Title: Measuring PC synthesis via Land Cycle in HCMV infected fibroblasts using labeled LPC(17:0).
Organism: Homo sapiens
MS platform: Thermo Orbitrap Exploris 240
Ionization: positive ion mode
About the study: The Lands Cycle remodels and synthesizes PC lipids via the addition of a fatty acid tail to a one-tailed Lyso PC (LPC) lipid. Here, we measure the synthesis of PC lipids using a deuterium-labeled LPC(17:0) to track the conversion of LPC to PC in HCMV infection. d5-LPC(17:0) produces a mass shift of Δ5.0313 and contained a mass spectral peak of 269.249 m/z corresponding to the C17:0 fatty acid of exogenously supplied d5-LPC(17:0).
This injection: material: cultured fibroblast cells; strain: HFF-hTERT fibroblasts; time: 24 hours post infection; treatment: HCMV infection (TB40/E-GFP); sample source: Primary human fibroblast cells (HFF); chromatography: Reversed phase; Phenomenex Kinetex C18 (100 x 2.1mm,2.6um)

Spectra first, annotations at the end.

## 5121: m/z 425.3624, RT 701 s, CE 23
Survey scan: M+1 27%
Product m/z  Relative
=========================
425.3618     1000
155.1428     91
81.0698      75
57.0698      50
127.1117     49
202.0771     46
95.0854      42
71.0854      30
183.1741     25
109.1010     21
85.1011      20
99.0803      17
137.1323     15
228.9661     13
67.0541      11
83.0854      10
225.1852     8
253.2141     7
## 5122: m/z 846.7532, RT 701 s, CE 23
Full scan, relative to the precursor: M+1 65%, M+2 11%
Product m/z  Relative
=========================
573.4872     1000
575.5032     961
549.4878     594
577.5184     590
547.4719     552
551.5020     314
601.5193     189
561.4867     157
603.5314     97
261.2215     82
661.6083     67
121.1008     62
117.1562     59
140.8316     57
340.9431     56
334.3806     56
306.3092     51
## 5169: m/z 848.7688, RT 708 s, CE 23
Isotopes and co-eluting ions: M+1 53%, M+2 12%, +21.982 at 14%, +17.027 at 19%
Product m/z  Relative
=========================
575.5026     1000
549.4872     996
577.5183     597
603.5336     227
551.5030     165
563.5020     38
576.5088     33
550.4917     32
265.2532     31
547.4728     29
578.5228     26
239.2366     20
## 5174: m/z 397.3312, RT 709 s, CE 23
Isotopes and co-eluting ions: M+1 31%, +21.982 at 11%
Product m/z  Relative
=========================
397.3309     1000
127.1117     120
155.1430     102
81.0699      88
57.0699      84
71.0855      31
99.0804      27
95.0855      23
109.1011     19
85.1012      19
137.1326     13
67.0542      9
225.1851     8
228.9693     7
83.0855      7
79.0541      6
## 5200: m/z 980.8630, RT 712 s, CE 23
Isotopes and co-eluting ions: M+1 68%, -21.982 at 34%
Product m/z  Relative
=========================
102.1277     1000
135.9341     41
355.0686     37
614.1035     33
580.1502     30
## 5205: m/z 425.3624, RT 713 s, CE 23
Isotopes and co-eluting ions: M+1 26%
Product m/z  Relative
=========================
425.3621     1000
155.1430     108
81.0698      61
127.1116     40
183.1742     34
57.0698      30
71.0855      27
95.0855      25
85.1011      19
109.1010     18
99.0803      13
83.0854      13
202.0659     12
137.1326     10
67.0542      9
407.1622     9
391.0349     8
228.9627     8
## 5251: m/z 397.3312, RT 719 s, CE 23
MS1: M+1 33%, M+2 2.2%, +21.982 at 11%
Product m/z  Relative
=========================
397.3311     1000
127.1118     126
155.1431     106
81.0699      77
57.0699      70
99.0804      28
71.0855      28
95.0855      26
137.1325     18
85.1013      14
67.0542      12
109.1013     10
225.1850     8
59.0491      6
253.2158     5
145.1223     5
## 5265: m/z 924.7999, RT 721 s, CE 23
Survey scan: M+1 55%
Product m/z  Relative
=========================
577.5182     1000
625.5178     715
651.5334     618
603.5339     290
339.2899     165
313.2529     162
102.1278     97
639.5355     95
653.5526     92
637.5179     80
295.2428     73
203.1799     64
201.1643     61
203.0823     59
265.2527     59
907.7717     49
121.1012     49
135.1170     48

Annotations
5121 (425.3624): The ion is C26H49O4+. Possibly formed in the source. (p = 1.00).
Peak assignments: m/z 425.3618 precursor | m/z 225.1852 C14H25O2+ | m/z 183.1741 C12H23O+ | m/z 155.1428 C10H19O+ | m/z 137.1323 C10H17+ | m/z 127.1117 C8H15O+ | m/z 109.1010 C8H13+ | m/z 99.0803 C6H11O+ | m/z 95.0854 C7H11+ | m/z 85.1011 C6H13+ | m/z 83.0854 C6H11+ | m/z 81.0698 C6H9+ | m/z 71.0854 C5H11+ | m/z 67.0541 C5H7+ | m/z 57.0698 C4H9+
5122 (846.7532): [M+NH4]+ of TG 50:3, C53H96O6 (rule-based lipid annotation).
Peak assignments: m/z 601.5193 C39H69O4+ | m/z 577.5184 C37H69O4+ | m/z 575.5032 C37H67O4+ | m/z 573.4872 C37H65O4+ | m/z 561.4867 C36H65O4+ | m/z 551.5020 C35H67O4+ | m/z 549.4878 C35H65O4+ | m/z 547.4719 C35H63O4+ | m/z 261.2215 C18H29O+ | m/z 121.1008 C9H13+
5169 (848.7688): [M+NH4]+ of TG 50:2, C53H98O6 (rule-based lipid annotation).
Peak assignments: m/z 603.5336 C39H71O4+ | m/z 577.5183 C37H69O4+ | m/z 575.5026 C37H67O4+ | m/z 551.5030 C35H67O4+ | m/z 549.4872 C35H65O4+
5174 (397.3312): The ion is C24H45O4+. Likely class: Fatty Acyls. Possibly formed in the source. (p = 0.99).
Peak assignments: m/z 397.3309 precursor | m/z 225.1851 C14H25O2+ loss of C10H20O2 | m/z 155.1430 C10H19O+ | m/z 137.1326 C10H17+ | m/z 127.1117 C8H15O+ | m/z 109.1011 C8H13+ | m/z 99.0804 C6H11O+ | m/z 95.0855 C7H11+ | m/z 85.1012 C6H13+ | m/z 83.0855 C6H11+ | m/z 81.0699 C6H9+ | m/z 79.0541 C6H7+ | m/z 71.0855 C5H11+ | m/z 67.0542 C5H7+ | m/z 57.0699 C4H9+
5200 (980.8630): The ion is C63H114NO6+. (p = 0.93)
5205 (425.3624): The ion is C26H49O4+. (p = 1.00).
Peak assignments: m/z 425.3621 precursor | m/z 183.1742 C12H23O+ | m/z 155.1430 C10H19O+ | m/z 137.1326 C10H17+ | m/z 127.1116 C8H15O+ | m/z 109.1010 C8H13+ | m/z 99.0803 C6H11O+ | m/z 95.0855 C7H11+ | m/z 85.1011 C6H13+ | m/z 83.0854 C6H11+ | m/z 81.0698 C6H9+ | m/z 71.0855 C5H11+ | m/z 67.0542 C5H7+ | m/z 57.0698 C4H9+
5251 (397.3312): The ion is C24H45O4+. Possibly formed in the source.
Peak assignments: m/z 397.3311 precursor | m/z 253.2158 C16H29O2+ loss of C8H16O2 | m/z 225.1850 C14H25O2+ loss of C10H20O2 | m/z 155.1431 C10H19O+ | m/z 145.1223 C8H17O2+ | m/z 137.1325 C10H17+ | m/z 127.1118 C8H15O+ | m/z 109.1013 C8H13+ | m/z 99.0804 C6H11O+ | m/z 95.0855 C7H11+ | m/z 85.1013 C6H13+ | m/z 81.0699 C6H9+ | m/z 71.0855 C5H11+ | m/z 67.0542 C5H7+ | m/z 59.0491 C3H7O+ | m/z 57.0699 C4H9+
5265 (924.7999): triacylglycerol; TG 56:6; C59H102O6; [M+NH4]+.
Peak assignments: m/z 651.5334 C43H71O4+ | m/z 639.5355 C42H71O4+ | m/z 637.5179 C42H69O4+ | m/z 625.5178 C41H69O4+ | m/z 603.5339 C39H71O4+ | m/z 577.5182 C37H69O4+ | m/z 339.2899 C21H39O3+ | m/z 313.2529 C22H33O+ | m/z 295.2428 C22H31+ | m/z 265.2527 C18H33O+ | m/z 203.1799 C15H23+ | m/z 201.1643 C15H21+ | m/z 135.1170 C10H15+ | m/z 121.1012 C9H13+ | m/z 102.1278 C6H16N+
